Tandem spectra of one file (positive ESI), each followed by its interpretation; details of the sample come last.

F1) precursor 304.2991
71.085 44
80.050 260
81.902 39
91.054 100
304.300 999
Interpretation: Ion formula C21H38N+; adduct and structure open. Class: Pyridines and derivatives. Estimated probability 1.00. Retention 661 s.
Peaks: 71.085 = C5H11+; 80.050 = C5H6N+; 91.054 = C7H7+; 304.300 = C21H38N+ precursor

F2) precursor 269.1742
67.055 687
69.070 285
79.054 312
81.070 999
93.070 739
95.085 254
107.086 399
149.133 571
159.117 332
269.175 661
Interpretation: Ion formula C15H25O4+; adduct and structure open. Estimated probability 1.00. Retention 313 s.
Peaks: 67.055 = C5H7+; 69.070 = C5H9+; 79.054 = C6H7+ loss of C9H18O4; 81.070 = C6H9+ loss of C9H16O4; 93.070 = C7H9+ loss of C8H16O4; 95.085 = C7H11+ loss of C8H14O4; 107.086 = C8H11+ loss of C7H14O4; 149.133 = C11H17+ loss of C4H8O4; 159.117 = C12H15+ loss of C3H10O4; 269.175 = C15H25O4+ precursor

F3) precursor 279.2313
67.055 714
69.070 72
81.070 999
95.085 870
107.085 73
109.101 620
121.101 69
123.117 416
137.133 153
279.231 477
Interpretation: Ion formula C18H31O2+; adduct and structure open. Class: Fatty Acyls. Estimated probability 1.00. Retention 446 s.
Peaks: 67.055 = C5H7+; 69.070 = C5H9+; 81.070 = C6H9+ loss of C12H22O2; 95.085 = C7H11+ loss of C11H20O2; 107.085 = C8H11+ loss of C10H20O2; 109.101 = C8H13+ loss of C10H18O2; 121.101 = C9H13+ loss of C9H18O2; 123.117 = C9H15+ loss of C9H16O2; 137.133 = C10H17+ loss of C8H14O2; 279.231 = C18H31O2+ precursor

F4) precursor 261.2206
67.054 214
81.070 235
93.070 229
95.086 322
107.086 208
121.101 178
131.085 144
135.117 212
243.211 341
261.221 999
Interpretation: Ion formula C18H29O+; adduct and structure open. Class: Fatty Acyls. Estimated probability 1.00. Retention 412 s.
Peaks: 67.054 = C5H7+ loss of C13H22O; 81.070 = C6H9+ loss of C12H20O; 93.070 = C7H9+ loss of C11H20O; 95.086 = C7H11+ loss of C11H18O; 107.086 = C8H11+ loss of C10H18O; 121.101 = C9H13+ loss of C9H16O; 131.085 = C10H11+ loss of C8H18O; 135.117 = C10H15+ loss of C8H14O; 243.211 = C18H27+ loss of H2O; 261.221 = C18H29O+ precursor

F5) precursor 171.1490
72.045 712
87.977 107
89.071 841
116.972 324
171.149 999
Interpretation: Ion C9H19N2O+, likely [M+H]+ of C9H18N2O; structure open. Estimated probability 0.94. Retention 683 s.
Peaks: 72.045 = C3H6NO+ loss of C6H13N; 89.071 = C3H9N2O+ loss of C6H10; 171.149 = C9H19N2O+ precursor
Candidates for C9H18N2O [M+H]+, with the chance of each: 3-Cyclohexyl-1,1-dimethylurea, CN(C)C(=O)NC1CCCCC1 (35%); none of these (65%)

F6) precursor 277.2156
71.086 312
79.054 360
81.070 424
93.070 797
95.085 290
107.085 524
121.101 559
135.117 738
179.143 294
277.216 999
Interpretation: Ion formula C18H29O2+; adduct and structure open. Estimated probability 1.00. Retention 449 s.
Peaks: 71.086 = C5H11+; 79.054 = C6H7+ loss of C12H22O2; 81.070 = C6H9+ loss of C12H20O2; 93.070 = C7H9+ loss of C11H20O2; 95.085 = C7H11+ loss of C11H18O2; 107.085 = C8H11+ loss of C10H18O2; 121.101 = C9H13+ loss of C9H16O2; 135.117 = C10H15+ loss of C8H14O2; 179.143 = C12H19O+ loss of C6H10O; 277.216 = C18H29O2+ precursor

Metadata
Sample origin: Mus musculus
Acquired on: Q Exactive
Preparation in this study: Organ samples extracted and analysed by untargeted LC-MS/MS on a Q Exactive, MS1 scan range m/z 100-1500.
Sex: female
Project: ABX 3D Mouse Plates 22-28
Accession: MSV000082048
